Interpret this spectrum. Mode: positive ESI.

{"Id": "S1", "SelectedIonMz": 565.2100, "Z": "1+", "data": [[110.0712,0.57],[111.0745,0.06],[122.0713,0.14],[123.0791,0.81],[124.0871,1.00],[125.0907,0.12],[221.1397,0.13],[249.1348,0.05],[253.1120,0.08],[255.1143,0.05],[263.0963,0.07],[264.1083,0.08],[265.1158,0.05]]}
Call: Formula only (level 4): C27H26F2N8O4, [M+H]+. RT = 65 s

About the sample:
Source given for the study: environmental samples
MS platform: Q Exactive
Preparation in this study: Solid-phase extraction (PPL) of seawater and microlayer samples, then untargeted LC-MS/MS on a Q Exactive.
Extract: solid-phase extraction (PPL)
Material: dissolved organic matter
Setting: seaspray mesocosm
Data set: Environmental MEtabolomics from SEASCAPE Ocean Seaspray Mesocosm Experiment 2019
